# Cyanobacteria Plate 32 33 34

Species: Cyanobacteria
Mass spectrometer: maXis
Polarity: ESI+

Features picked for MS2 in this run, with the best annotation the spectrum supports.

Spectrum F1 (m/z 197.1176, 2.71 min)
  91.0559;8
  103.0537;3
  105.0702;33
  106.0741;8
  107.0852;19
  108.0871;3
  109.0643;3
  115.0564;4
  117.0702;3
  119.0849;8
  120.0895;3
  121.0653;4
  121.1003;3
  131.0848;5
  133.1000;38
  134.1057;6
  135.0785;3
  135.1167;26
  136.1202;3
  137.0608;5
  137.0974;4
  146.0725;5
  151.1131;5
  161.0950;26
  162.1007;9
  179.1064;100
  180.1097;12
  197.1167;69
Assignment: Ion formula C11H17O3+; adduct and structure open.
Peaks:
m/z 197.1167 C11H17O3+ (precursor)
m/z 179.1064 C11H15O2+ loss of H2O
m/z 161.0950 C11H13O+ loss of 2 H2O
m/z 135.1167 C10H15+ loss of CH2O3
m/z 133.1000 C10H13+ loss of CH2O2 + H2O
m/z 131.0848 C10H11+ loss of CH6O3
m/z 119.0849 C9H11+ loss of C2H6O3
m/z 107.0852 C8H11+ loss of C3H6O3
m/z 105.0702 C8H9+ loss of C3H8O3

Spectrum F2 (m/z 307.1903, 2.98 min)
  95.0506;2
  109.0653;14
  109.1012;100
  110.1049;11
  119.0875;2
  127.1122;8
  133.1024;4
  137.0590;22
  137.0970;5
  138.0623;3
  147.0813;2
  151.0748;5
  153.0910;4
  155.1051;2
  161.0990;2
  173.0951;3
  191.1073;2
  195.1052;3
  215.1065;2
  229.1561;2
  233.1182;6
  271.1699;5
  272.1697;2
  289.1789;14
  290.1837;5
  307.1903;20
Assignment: Ion formula C18H27O4+; adduct and structure open.
Peaks:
m/z 307.1903 C18H27O4+ (precursor)
m/z 289.1789 C18H25O3+ loss of H2O
m/z 271.1699 C18H23O2+ loss of 2 H2O
m/z 233.1182 C14H17O3+ loss of C4H10O
m/z 151.0748 C9H11O2+
m/z 137.0970 C9H13O+
m/z 137.0590 C8H9O2+
m/z 127.1122 C8H15O+
m/z 109.1012 C8H13+
m/z 109.0653 C7H9O+

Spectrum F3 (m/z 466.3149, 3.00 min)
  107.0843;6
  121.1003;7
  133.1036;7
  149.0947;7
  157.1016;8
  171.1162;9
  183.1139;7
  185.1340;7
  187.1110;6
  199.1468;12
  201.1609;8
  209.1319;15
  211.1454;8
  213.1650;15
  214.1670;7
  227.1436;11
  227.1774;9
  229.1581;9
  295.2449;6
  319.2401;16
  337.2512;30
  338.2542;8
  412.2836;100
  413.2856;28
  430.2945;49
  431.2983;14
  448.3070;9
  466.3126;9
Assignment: Putatively glycocholic acid (C26H43NO6, [M+H]+): CC(CCC(O)=NCC(=O)O)C1CCC2C3C(O)CC4CC(O)CCC4(C)C3CC(O)C12C.
Peaks:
m/z 466.3126 C26H44NO6+ (precursor)
m/z 448.3070 C26H42NO5+ loss of H2O
m/z 430.2945 C26H40NO4+ loss of 2 H2O
m/z 412.2836 C26H38NO3+ loss of 3 H2O
m/z 337.2512 C24H33O+
m/z 319.2401 C24H31+
m/z 229.1581 C16H21O+
m/z 227.1436 C16H19O+
m/z 213.1650 C16H21+
m/z 209.1319 C16H17+
m/z 199.1468 C15H19+
m/z 171.1162 C13H15+
m/z 157.1016 C12H13+

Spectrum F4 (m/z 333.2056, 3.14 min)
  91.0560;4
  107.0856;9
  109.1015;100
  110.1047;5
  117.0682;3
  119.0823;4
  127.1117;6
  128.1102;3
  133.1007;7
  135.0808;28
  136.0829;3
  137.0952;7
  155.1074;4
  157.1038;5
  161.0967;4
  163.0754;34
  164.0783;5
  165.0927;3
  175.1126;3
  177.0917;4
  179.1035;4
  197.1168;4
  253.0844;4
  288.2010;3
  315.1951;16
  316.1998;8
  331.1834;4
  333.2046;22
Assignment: Ion formula C20H29O4+; adduct and structure open.
Peaks:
m/z 333.2046 C20H29O4+ (precursor)
m/z 315.1951 C20H27O3+ loss of H2O
m/z 177.0917 C11H13O2+
m/z 163.0754 C10H11O2+
m/z 155.1074 C9H15O2+
m/z 137.0952 C9H13O+
m/z 135.0808 C9H11O+
m/z 133.1007 C10H13+
m/z 127.1117 C8H15O+
m/z 109.1015 C8H13+
m/z 107.0856 C8H11+

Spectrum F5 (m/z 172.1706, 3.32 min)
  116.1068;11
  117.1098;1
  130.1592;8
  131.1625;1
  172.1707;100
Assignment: C10H22NO+; most likely C10H21NO as [M+H]+. No structure assigned.
Peaks:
m/z 172.1707 C10H22NO+ (precursor)
m/z 130.1592 C8H20N+ loss of C2H2O
m/z 116.1068 C6H14NO+ loss of C4H8
Candidates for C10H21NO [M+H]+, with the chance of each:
N,N-Dibutylacetamide, CCCCN(CCCC)C(C)=O 0.38
other 0.62

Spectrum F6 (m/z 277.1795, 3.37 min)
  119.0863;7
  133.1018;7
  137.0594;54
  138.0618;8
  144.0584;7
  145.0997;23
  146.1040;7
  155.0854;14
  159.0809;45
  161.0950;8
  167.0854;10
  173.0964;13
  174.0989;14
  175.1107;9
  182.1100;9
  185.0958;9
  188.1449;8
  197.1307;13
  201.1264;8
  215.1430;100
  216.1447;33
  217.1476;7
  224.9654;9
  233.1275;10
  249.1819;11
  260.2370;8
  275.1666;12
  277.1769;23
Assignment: Ion formula C17H25O3+; adduct and structure open.
Peaks:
m/z 277.1769 C17H25O3+ (precursor)
m/z 215.1430 C15H19O+ loss of C2H6O2
m/z 201.1264 C14H17O+ loss of C3H8O2
m/z 175.1107 C12H15O+
m/z 173.0964 C12H13O+
m/z 161.0950 C11H13O+
m/z 159.0809 C11H11O+
m/z 137.0594 C8H9O2+
m/z 133.1018 C10H13+
m/z 119.0863 C9H11+

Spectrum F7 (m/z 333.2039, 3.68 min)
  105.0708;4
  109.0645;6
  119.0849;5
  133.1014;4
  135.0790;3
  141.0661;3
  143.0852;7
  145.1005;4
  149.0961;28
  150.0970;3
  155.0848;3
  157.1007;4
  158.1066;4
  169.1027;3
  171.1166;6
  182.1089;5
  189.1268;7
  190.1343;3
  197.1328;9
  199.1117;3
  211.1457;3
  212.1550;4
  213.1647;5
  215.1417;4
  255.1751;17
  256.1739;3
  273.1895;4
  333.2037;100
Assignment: Ion formula C20H29O4+; adduct and structure open.
Peaks:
m/z 333.2037 C20H29O4+ (precursor)
m/z 255.1751 C18H23O+ loss of C2H6O3
m/z 215.1417 C15H19O+
m/z 213.1647 C16H21+
m/z 212.1550 C16H20+•
m/z 199.1117 C14H15O+
m/z 197.1328 C15H17+
m/z 190.1343 C13H18O+•
m/z 189.1268 C13H17O+
m/z 182.1089 C14H14+•
m/z 171.1166 C13H15+
m/z 157.1007 C12H13+
m/z 155.0848 C12H11+
m/z 149.0961 C10H13O+
m/z 145.1005 C11H13+
m/z 143.0852 C11H11+
m/z 133.1014 C10H13+
m/z 119.0849 C9H11+
m/z 109.0645 C7H9O+
m/z 105.0708 C8H9+

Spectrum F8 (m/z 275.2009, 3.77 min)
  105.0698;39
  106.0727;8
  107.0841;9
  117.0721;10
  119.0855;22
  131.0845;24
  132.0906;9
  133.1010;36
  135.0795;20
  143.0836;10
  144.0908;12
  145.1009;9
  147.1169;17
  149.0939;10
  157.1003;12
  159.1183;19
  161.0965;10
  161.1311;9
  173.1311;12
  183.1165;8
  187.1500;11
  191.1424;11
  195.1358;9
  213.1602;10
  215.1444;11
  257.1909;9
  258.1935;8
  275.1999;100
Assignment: Ion formula C18H27O2+; adduct and structure open.
Peaks:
m/z 275.1999 C18H27O2+ (precursor)
m/z 257.1909 C18H25O+ loss of H2O
m/z 191.1424 C13H19O+ loss of C5H8O
m/z 161.0965 C11H13O+
m/z 157.1003 C12H13+
m/z 147.1169 C11H15+
m/z 145.1009 C11H13+
m/z 135.0795 C9H11O+
m/z 133.1010 C10H13+
m/z 131.0845 C10H11+
m/z 119.0855 C9H11+
m/z 105.0698 C8H9+

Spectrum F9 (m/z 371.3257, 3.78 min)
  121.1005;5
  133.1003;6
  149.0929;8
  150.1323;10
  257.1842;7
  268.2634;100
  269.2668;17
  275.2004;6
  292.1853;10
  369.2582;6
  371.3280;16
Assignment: Ion formula C21H43N2O3+; adduct and structure open. Class: Carboxylic acids and derivatives.
Peaks:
m/z 371.3280 C21H43N2O3+ (precursor)
m/z 268.2634 C17H34NO+
m/z 257.1842 C13H25N2O3+
m/z 149.0929 C5H13N2O3+
m/z 133.1003 C10H13+
m/z 121.1005 C9H13+

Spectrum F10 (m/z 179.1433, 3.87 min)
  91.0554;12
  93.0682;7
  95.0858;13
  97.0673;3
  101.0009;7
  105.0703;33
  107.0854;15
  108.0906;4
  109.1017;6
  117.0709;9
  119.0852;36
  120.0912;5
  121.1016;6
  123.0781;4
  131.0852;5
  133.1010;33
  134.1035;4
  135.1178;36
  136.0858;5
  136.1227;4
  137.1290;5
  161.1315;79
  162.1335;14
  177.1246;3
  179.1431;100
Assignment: Ion formula C12H19O+; adduct and structure open.
Peaks:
m/z 179.1431 C12H19O+ (precursor)
m/z 161.1315 C12H17+ loss of H2O
m/z 135.1178 C10H15+ loss of C2H4O
m/z 133.1010 C10H13+ loss of C2H6O
m/z 131.0852 C10H11+ loss of C2H8O
m/z 121.1016 C9H13+ loss of C3H6O
m/z 119.0852 C9H11+ loss of C3H8O
m/z 117.0709 C9H9+ loss of C3H10O
m/z 109.1017 C8H13+ loss of C4H6O
m/z 107.0854 C8H11+ loss of C4H8O
m/z 105.0703 C8H9+ loss of C4H10O
m/z 95.0858 C7H11+ loss of C5H8O

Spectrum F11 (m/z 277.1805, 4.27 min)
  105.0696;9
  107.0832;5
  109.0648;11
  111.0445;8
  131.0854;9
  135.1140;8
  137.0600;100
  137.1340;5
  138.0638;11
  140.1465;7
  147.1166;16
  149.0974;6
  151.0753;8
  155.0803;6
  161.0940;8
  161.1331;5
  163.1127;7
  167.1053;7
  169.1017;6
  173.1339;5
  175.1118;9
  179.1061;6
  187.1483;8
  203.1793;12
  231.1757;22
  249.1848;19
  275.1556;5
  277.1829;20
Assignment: Ion formula C17H25O3+; adduct and structure open.
Peaks:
m/z 277.1829 C17H25O3+ (precursor)
m/z 249.1848 C16H25O2+ loss of CO
m/z 231.1757 C16H23O+ loss of CH2O2
m/z 203.1793 C15H23+ loss of C2H2O3
m/z 187.1483 C14H19+ loss of C3H6O3
m/z 179.1061 C11H15O2+ loss of C6H10O
m/z 175.1118 C12H15O+
m/z 163.1127 C11H15O+
m/z 161.1331 C12H17+
m/z 151.0753 C9H11O2+
m/z 147.1166 C11H15+
m/z 137.0600 C8H9O2+
m/z 131.0854 C10H11+
m/z 111.0445 C6H7O2+
m/z 109.0648 C7H9O+
m/z 105.0696 C8H9+

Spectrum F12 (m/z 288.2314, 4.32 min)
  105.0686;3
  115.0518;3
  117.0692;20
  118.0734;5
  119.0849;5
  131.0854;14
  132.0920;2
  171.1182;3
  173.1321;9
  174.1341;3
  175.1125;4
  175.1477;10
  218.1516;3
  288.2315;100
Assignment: Ion formula C19H30NO+; adduct and structure open.
Peaks:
m/z 288.2315 C19H30NO+ (precursor)
m/z 175.1477 C13H19+
m/z 175.1125 C12H15O+
m/z 173.1321 C13H17+
m/z 131.0854 C10H11+
m/z 119.0849 C9H11+
m/z 117.0692 C9H9+

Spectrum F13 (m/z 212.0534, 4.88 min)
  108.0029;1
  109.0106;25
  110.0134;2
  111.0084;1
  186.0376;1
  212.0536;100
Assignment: Ion formula C13H10NS+; adduct and structure open.
Peaks:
m/z 212.0536 C13H10NS+ (precursor)
m/z 109.0106 C6H5S+

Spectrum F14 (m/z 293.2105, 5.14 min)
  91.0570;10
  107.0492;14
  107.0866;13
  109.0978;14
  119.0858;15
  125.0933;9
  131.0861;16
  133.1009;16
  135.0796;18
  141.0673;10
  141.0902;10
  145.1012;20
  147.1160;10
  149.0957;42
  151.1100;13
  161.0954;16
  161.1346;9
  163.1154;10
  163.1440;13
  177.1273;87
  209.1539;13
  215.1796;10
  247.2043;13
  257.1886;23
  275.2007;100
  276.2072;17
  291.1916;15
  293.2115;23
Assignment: Ion formula C18H29O3+; adduct and structure open.
Peaks:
m/z 293.2115 C18H29O3+ (precursor)
m/z 276.2072 C18H28O2+•
m/z 275.2007 C18H27O2+ loss of H2O
m/z 257.1886 C18H25O+ loss of 2 H2O
m/z 247.2043 C17H27O+ loss of CH2O2
m/z 215.1796 C16H23+ loss of C2H6O3
m/z 209.1539 C13H21O2+ loss of C5H8O
m/z 177.1273 C12H17O+
m/z 161.0954 C11H13O+
m/z 149.0957 C10H13O+
m/z 147.1160 C11H15+
m/z 145.1012 C11H13+
m/z 141.0902 C8H13O2+
m/z 135.0796 C9H11O+
m/z 133.1009 C10H13+
m/z 131.0861 C10H11+
m/z 119.0858 C9H11+
m/z 107.0492 C7H7O+

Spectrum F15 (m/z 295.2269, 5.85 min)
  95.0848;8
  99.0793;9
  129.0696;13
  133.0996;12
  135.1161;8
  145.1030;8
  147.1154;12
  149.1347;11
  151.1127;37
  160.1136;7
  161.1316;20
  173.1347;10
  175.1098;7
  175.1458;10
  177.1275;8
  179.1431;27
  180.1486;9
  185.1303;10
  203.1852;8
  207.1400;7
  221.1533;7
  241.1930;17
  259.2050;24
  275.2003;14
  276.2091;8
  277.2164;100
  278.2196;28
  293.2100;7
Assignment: C18H31O3+; most likely C18H30O3 as [M+H]+. No structure assigned.
Peaks:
m/z 277.2164 C18H29O2+ loss of H2O
m/z 259.2050 C18H27O+ loss of 2 H2O
m/z 221.1533 C14H21O2+ loss of C4H10O
m/z 179.1431 C12H19O+
m/z 177.1275 C12H17O+
m/z 161.1316 C12H17+
m/z 151.1127 C10H15O+
m/z 135.1161 C10H15+
m/z 129.0696 C10H9+
m/z 99.0793 C6H11O+
m/z 95.0848 C7H11+

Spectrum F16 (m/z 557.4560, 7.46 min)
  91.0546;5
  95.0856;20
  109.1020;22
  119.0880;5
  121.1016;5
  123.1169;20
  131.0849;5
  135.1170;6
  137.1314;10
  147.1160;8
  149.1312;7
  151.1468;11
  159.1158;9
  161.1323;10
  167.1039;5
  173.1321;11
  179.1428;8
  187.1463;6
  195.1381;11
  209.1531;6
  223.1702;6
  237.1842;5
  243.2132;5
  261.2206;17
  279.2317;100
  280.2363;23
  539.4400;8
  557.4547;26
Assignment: Ion formula C36H61O4+; adduct and structure open. Class: Fatty Acyls.
Peaks:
m/z 557.4547 C36H61O4+ (precursor)
m/z 279.2317 C18H31O2+
m/z 261.2206 C18H29O+
m/z 237.1842 C15H25O2+
m/z 223.1702 C14H23O2+
m/z 209.1531 C13H21O2+
m/z 195.1381 C12H19O2+
m/z 179.1428 C12H19O+
m/z 173.1321 C13H17+
m/z 161.1323 C12H17+
m/z 159.1158 C12H15+
m/z 147.1160 C11H15+
m/z 137.1314 C10H17+
m/z 135.1170 C10H15+
m/z 131.0849 C10H11+
m/z 123.1169 C9H15+
m/z 121.1016 C9H13+
m/z 109.1020 C8H13+
m/z 95.0856 C7H11+
m/z 91.0546 C7H7+

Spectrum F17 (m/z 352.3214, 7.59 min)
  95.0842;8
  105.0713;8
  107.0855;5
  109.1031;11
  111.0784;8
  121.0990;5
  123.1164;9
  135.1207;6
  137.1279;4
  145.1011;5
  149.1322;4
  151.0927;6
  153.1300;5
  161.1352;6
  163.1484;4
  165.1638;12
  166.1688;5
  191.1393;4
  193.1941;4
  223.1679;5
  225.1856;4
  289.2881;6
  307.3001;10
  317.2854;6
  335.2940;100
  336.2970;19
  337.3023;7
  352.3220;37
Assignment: Ion formula C22H42NO2+; adduct and structure open.
Peaks:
m/z 352.3220 C22H42NO2+ (precursor)
m/z 335.2940 C22H39O2+ loss of NH3
m/z 317.2854 C22H37O+ loss of H2O + NH3
m/z 307.3001 C21H39O+ loss of CH3NO
m/z 289.2881 C21H37+ loss of CH5NO2
m/z 225.1856 C14H25O2+
m/z 223.1679 C14H23O2+
m/z 193.1941 C14H25+
m/z 165.1638 C12H21+
m/z 163.1484 C12H19+
m/z 149.1322 C11H17+
m/z 145.1011 C11H13+
m/z 123.1164 C9H15+
m/z 107.0855 C8H11+

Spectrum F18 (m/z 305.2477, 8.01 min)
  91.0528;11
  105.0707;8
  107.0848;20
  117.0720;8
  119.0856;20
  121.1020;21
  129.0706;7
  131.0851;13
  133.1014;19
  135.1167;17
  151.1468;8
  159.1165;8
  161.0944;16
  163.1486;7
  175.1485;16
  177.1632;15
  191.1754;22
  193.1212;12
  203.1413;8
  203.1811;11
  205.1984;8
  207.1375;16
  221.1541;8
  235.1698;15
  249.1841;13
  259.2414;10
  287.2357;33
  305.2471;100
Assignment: Ion formula C20H33O2+; adduct and structure open.
Peaks:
m/z 305.2471 C20H33O2+ (precursor)
m/z 287.2357 C20H31O+ loss of H2O
m/z 259.2414 C19H31+ loss of CH2O2
m/z 249.1841 C16H25O2+ loss of C4H8
m/z 235.1698 C15H23O2+ loss of C5H10
m/z 221.1541 C14H21O2+ loss of C6H12
m/z 207.1375 C13H19O2+ loss of C7H14
m/z 193.1212 C12H17O2+
m/z 177.1632 C13H21+
m/z 175.1485 C13H19+
m/z 163.1486 C12H19+
m/z 159.1165 C12H15+
m/z 135.1167 C10H15+
m/z 133.1014 C10H13+
m/z 131.0851 C10H11+
m/z 129.0706 C10H9+
m/z 121.1020 C9H13+
m/z 119.0856 C9H11+
m/z 107.0848 C8H11+
m/z 105.0707 C8H9+

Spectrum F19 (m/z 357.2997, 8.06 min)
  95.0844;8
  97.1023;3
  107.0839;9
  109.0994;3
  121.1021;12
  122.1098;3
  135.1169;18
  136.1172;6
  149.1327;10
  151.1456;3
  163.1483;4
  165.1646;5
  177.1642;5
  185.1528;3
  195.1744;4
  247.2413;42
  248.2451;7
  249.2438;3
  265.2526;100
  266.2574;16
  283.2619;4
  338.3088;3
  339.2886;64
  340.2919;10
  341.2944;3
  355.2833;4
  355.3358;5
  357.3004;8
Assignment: [M+H]+ of C21H40O4. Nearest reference: MG 18:1; the fit is partial.
Peaks:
m/z 357.3004 C21H41O4+ (precursor)
m/z 339.2886 C21H39O3+ loss of H2O
m/z 283.2619 C18H35O2+ loss of C3H6O2
m/z 265.2526 C18H33O+ loss of C3H8O3
m/z 247.2413 C18H31+
m/z 195.1744 C13H23O+
m/z 177.1642 C13H21+
m/z 165.1646 C12H21+
m/z 163.1483 C12H19+
m/z 149.1327 C11H17+
m/z 135.1169 C10H15+
m/z 121.1021 C9H13+
m/z 95.0844 C7H11+

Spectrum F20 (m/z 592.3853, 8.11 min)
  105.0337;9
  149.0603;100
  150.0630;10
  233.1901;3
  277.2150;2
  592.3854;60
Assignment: C33H54NO8+; most likely C33H50O8 as [M+NH4]+. No structure assigned.
Peaks:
m/z 592.3854 C33H54NO8+ (precursor)
m/z 149.0603 C9H9O2+
m/z 105.0337 C7H5O+
Candidates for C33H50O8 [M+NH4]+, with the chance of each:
CCCCCCCCc1ccc(OCCOCCOCCOCCOCCOCCOC(=O)c2ccccc2)cc1 0.16
CC(C)(C)CC(C)(C)c1ccc(OCCOCCOCCOCCOCCOCCOC(=O)c2ccccc2)cc1 (in silico) 0.15
other 0.69

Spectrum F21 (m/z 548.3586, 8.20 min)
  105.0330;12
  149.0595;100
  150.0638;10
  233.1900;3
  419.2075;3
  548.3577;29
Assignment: C31H50NO7+; most likely C31H46O7 as [M+NH4]+. No structure assigned. Class: Benzene and substituted derivatives.
Peaks:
m/z 548.3577 C31H50NO7+ (precursor)
m/z 149.0595 C9H9O2+
m/z 105.0330 C7H5O+
Candidates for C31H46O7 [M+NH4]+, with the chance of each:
CC(C)(C)CC(C)(C)c1ccc(OCCOCCOCCOCCOCCOC(=O)c2ccccc2)cc1 (in silico) 0.16
CCCCCCCCc1ccc(OCCOCCOCCOCCOCCOC(=O)c2ccccc2)cc1 0.14
other 0.70

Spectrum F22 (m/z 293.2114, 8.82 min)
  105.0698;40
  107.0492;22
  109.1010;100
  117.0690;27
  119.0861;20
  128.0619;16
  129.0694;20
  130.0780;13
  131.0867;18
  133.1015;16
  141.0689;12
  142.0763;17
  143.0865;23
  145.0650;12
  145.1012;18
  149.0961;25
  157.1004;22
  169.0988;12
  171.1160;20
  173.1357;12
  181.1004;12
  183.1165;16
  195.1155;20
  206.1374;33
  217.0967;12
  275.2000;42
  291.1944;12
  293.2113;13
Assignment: Ion formula C18H29O3+; adduct and structure open.
Peaks:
m/z 293.2113 C18H29O3+ (precursor)
m/z 275.2000 C18H27O2+ loss of H2O
m/z 195.1155 C15H15+ loss of C3H14O3
m/z 157.1004 C12H13+
m/z 149.0961 C10H13O+
m/z 145.1012 C11H13+
m/z 145.0650 C10H9O+
m/z 143.0865 C11H11+
m/z 141.0689 C11H9+
m/z 133.1015 C10H13+
m/z 130.0780 C10H10+•
m/z 129.0694 C10H9+
m/z 128.0619 C10H8+•
m/z 119.0861 C9H11+
m/z 117.0690 C9H9+
m/z 109.1010 C8H13+
m/z 107.0492 C7H7O+
m/z 105.0698 C8H9+
